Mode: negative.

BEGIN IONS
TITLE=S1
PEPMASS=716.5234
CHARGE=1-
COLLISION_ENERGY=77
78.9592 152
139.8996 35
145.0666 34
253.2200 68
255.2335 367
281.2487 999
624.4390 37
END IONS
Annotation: Ion C39H75NO8P-, likely [M-H]- of C39H76NO8P; structure open. It comes off at 12.5 min.
Annotated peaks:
- 78.9592 O3P-
- 255.2335 C16H31O2-
- 281.2487 C18H33O2-

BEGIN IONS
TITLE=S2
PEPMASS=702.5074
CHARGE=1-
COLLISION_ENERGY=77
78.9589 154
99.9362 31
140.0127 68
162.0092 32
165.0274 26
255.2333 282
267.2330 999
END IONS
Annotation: PE 16:0_17:1, C38H74NO8P, [M-H]-; phosphatidylethanolamine by its class-specific fragments. It comes off at 12.6 min.
Annotated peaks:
- 78.9589 O3P-
- 140.0127 C2H7NO4P-
- 255.2333 C16H31O2-
- 267.2330 C17H31O2-

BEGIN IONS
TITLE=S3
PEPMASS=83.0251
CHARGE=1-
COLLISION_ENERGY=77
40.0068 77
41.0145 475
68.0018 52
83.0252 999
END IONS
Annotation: Ion C3H3N2O-, likely [M-H]- of C3H4N2O; structure open. It comes off at 12.6 min.
Structure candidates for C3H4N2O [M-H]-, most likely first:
- N-cyanoacetamide, CC(=O)NC#N 43%
- none of these 57%
Annotated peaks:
- 68.0018 C2N2O-•
- 83.0252 precursor

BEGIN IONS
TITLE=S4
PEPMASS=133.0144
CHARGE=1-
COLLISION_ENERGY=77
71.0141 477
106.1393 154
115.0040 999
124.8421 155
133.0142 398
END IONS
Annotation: Ion formula C4H5O5-; adduct and structure open. It comes off at 12.5 min.
Annotated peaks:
- 71.0141 C3H3O2- loss of CH2O3
- 115.0040 C4H3O4- loss of H2O
- 133.0142 precursor

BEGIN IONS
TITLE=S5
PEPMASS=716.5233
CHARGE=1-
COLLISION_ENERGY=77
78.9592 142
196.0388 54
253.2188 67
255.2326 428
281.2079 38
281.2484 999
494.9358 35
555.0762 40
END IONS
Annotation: [M-H]- of PE 16:0_18:1, C39H76NO8P (rule-based lipid annotation). It comes off at 12.4 min.
Annotated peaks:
- 78.9592 O3P-
- 196.0388 C5H11NO5P-
- 255.2326 C16H31O2-
- 281.2484 C18H33O2-

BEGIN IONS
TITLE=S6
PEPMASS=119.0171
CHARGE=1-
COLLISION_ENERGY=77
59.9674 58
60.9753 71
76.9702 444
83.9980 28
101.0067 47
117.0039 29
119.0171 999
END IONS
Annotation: Best ion formula, uncertain: C4H7O2S-. Class: Sulfonyls. It comes off at 12.6 min.
Annotated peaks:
- 60.9753 CHOS- loss of C3H6O
- 76.9702 CHO2S- loss of C3H6
- 101.0067 C4H5OS- loss of H2O
- 119.0171 precursor

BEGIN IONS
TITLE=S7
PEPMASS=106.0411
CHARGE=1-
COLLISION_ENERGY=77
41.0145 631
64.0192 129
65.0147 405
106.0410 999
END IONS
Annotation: Ion formula C5H4N3-; adduct and structure open. It comes off at 12.6 min.
Annotated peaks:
- 64.0192 C4H2N- loss of CH2N2
- 65.0147 C3HN2- loss of C2H3N
- 106.0410 precursor

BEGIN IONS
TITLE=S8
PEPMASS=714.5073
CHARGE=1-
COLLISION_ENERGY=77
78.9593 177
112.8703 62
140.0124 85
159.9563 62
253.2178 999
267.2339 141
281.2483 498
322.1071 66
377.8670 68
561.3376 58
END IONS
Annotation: Head-group and chain ions give phosphatidylethanolamine: PE 16:1_18:1, C39H74NO8P, [M-H]-. It comes off at 12.6 min.
Annotated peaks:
- 78.9593 O3P-
- 140.0124 C2H7NO4P-
- 253.2178 C16H29O2-
- 267.2339 C17H31O2-
- 281.2483 C18H33O2-
- 322.1071 C12H21NO7P-

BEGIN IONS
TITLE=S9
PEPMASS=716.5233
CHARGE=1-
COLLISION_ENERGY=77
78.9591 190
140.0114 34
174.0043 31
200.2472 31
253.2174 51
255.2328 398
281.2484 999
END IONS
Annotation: Fragments are those of a phosphatidylethanolamine. Mass fits PE 16:0_18:1, C39H76NO8P, as [M-H]-. It comes off at 12.6 min.
Annotated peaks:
- 78.9591 O3P-
- 253.2174 C16H29O2-
- 255.2328 C16H31O2-
- 281.2484 C18H33O2-

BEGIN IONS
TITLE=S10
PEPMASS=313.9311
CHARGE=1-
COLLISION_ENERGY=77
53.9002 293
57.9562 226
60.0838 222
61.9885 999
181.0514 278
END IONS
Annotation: No confident match or formula. It comes off at 12.4 min.

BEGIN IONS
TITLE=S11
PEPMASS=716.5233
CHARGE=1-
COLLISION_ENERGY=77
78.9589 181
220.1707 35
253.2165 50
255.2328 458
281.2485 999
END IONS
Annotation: Ion C39H75NO8P-, likely [M-H]- of C39H76NO8P; structure open. It comes off at 12.5 min.
Annotated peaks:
- 78.9589 O3P-
- 253.2165 C16H29O2-
- 255.2328 C16H31O2-
- 281.2485 C18H33O2-

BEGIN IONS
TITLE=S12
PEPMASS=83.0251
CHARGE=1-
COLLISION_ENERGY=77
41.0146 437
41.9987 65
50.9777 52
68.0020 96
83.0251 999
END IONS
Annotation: Ion C3H3N2O-, likely [M-H]- of C3H4N2O; structure open. It comes off at 12.4 min.
Structure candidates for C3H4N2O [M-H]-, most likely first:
- N-cyanoacetamide, CC(=O)NC#N 37%
- none of these 63%
Annotated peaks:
- 41.9987 CNO- loss of C2H3N
- 68.0020 C2N2O-•
- 83.0251 precursor

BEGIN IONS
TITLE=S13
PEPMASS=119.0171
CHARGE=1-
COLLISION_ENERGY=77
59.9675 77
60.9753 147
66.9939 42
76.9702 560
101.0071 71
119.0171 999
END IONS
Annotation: Best ion formula, uncertain: C4H7O2S-. Class: Sulfonyls. It comes off at 12.7 min.
Annotated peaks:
- 60.9753 CHOS- loss of C3H6O
- 76.9702 CHO2S- loss of C3H6
- 101.0071 C4H5OS- loss of H2O
- 119.0171 precursor

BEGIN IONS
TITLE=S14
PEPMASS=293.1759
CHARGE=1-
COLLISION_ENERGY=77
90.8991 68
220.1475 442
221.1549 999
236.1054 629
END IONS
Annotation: Ion C17H25O4-, likely [M-H]- of C17H26O4; structure open. It comes off at 12.4 min.
Structure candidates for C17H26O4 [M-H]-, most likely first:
- CC(C)(C)C1=CC(O)(CCC(=O)O)C=C(C(C)(C)C)C1=O 36%
- CCOC(=O)C1=CC(O)(C(C)(C)C)C(=O)C(C(C)(C)C)=C1 4%
- (3,5-ditert-butyl-4-hydroxyphenyl) 3-hydroxypropanoate, CC(C)(C)c1cc(OC(=O)CCO)cc(C(C)(C)C)c1O 4%
- none of these 56%
Annotated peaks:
- 220.1475 C14H20O2-•
- 221.1549 C14H21O2- loss of C3H4O2
- 236.1054 C13H16O4-•

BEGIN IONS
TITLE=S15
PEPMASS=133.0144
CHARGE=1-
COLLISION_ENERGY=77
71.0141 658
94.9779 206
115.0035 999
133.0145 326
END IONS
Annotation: Ion formula C4H5O5-; adduct and structure open. It comes off at 12.4 min.
Annotated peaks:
- 71.0141 C3H3O2- loss of CH2O3
- 115.0035 C4H3O4- loss of H2O
- 133.0145 precursor

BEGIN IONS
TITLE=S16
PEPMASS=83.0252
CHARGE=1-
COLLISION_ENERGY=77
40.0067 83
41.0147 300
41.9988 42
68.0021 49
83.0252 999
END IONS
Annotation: Ion C3H3N2O-, likely [M-H]- of C3H4N2O; structure open. It comes off at 12.5 min.
Structure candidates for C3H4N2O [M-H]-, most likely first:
- N-cyanoacetamide, CC(=O)NC#N 43%
- none of these 57%
Annotated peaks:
- 41.9988 CNO- loss of C2H3N
- 68.0021 C2N2O-•
- 83.0252 precursor

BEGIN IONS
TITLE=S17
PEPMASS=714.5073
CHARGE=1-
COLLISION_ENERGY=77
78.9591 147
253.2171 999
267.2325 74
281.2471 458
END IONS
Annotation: Ion C39H73NO8P-, likely [M-H]- of C39H74NO8P; structure open. Class: Glycerophospholipids. It comes off at 12.6 min.
Annotated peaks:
- 78.9591 O3P-
- 253.2171 C16H29O2-
- 267.2325 C17H31O2-

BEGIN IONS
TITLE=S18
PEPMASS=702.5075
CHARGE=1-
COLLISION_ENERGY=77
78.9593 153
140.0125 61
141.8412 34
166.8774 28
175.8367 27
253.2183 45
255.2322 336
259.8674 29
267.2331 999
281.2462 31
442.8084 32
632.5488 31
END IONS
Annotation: Lipid: PE 16:0_17:1 (C38H74NO8P, [M-H]-). It comes off at 12.5 min.
Annotated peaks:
- 78.9593 O3P-
- 140.0125 C2H7NO4P-
- 253.2183 C16H29O2-
- 255.2322 C16H31O2-
- 267.2331 C17H31O2-

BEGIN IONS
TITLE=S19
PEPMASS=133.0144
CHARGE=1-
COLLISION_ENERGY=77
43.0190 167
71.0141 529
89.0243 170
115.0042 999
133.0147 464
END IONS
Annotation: Ion formula C4H5O5-; adduct and structure open. It comes off at 12.6 min.
Annotated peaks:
- 43.0190 C2H3O- loss of C2H2O4
- 71.0141 C3H3O2- loss of CH2O3
- 89.0243 C3H5O3- loss of CO2
- 115.0042 C4H3O4- loss of H2O
- 133.0147 precursor

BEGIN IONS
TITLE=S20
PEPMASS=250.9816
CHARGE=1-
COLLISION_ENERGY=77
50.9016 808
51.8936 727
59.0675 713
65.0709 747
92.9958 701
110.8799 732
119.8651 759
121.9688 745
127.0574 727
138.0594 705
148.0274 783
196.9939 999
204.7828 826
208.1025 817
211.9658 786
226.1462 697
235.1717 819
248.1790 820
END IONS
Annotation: Unassigned. It comes off at 12.5 min.

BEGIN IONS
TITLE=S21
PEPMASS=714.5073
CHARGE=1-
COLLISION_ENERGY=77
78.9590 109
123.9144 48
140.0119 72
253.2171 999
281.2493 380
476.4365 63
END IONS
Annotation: [M-H]- of PE 16:1_18:1, C39H74NO8P (rule-based lipid annotation). It comes off at 12.5 min.
Annotated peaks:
- 78.9590 O3P-
- 140.0119 C2H7NO4P-
- 253.2171 C16H29O2-
- 281.2493 C18H33O2-

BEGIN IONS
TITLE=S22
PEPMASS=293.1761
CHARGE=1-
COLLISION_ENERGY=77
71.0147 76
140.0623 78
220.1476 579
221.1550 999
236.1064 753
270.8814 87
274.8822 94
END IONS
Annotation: Formula only (level 4): ion C17H25O4-; adduct uncertain. It comes off at 12.5 min.
Annotated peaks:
- 71.0147 C3H3O2-
- 220.1476 C14H20O2-•
- 221.1550 C14H21O2- loss of C3H4O2
- 236.1064 C13H16O4-•

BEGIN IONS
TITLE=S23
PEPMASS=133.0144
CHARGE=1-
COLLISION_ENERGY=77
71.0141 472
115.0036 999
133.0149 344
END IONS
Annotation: Ion formula C4H5O5-; adduct and structure open. It comes off at 12.4 min.
Annotated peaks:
- 71.0141 C3H3O2- loss of CH2O3
- 115.0036 C4H3O4- loss of H2O
- 133.0149 precursor

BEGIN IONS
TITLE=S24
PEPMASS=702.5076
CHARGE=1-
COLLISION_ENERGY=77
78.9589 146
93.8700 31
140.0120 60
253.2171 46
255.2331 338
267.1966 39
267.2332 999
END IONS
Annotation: [M-H]- of PE 16:0_17:1, C38H74NO8P (rule-based lipid annotation). It comes off at 12.4 min.
Annotated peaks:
- 78.9589 O3P-
- 140.0120 C2H7NO4P-
- 253.2171 C16H29O2-
- 255.2331 C16H31O2-
- 267.2332 C17H31O2-

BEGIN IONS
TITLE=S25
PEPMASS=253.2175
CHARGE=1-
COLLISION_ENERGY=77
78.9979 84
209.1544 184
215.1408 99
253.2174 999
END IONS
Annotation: Ion formula C16H29O2-; adduct and structure open. Possibly formed in the source. It comes off at 12.4 min.
Annotated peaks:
- 209.1544 C13H21O2- loss of C3H8
- 253.2174 precursor

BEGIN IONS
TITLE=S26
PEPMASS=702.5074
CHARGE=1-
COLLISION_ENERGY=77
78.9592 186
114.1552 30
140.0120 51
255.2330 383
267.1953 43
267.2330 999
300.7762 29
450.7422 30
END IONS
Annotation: Lipid: PE 16:0_17:1 (C38H74NO8P, [M-H]-). It comes off at 12.6 min.
Annotated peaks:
- 78.9592 O3P-
- 140.0120 C2H7NO4P-
- 255.2330 C16H31O2-
- 267.2330 C17H31O2-

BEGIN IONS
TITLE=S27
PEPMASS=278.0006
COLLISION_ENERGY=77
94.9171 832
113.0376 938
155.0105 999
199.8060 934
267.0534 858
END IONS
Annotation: No annotation. It comes off at 12.4 min.

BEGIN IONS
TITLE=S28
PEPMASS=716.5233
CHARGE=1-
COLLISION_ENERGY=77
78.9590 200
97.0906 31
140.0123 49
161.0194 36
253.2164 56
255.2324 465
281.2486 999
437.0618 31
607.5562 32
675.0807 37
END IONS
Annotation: Level 3: PE 16:0_18:1 | C39H76NO8P | [M-H]-. It comes off at 12.7 min.
Annotated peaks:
- 78.9590 O3P-
- 140.0123 C2H7NO4P-
- 253.2164 C16H29O2-
- 255.2324 C16H31O2-
- 281.2486 C18H33O2-

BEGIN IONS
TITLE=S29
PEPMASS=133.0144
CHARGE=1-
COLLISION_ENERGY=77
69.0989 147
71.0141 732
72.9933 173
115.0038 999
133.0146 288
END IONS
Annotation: Ion formula C4H5O5-; adduct and structure open. It comes off at 12.6 min.
Annotated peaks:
- 71.0141 C3H3O2- loss of CH2O3
- 72.9933 C2HO3- loss of C2H4O2
- 115.0038 C4H3O4- loss of H2O
- 133.0146 precursor

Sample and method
Sample origin: Escherichia coli
Acquired on: Thermo Orbitrap Exploris 240
Sample: time: 2 h; strain: clinical isolate; dose: 4x MIC; material: bacterial cell pellet; timepoint: 2h; sample source: E coli bacteria medium supernatant
Project: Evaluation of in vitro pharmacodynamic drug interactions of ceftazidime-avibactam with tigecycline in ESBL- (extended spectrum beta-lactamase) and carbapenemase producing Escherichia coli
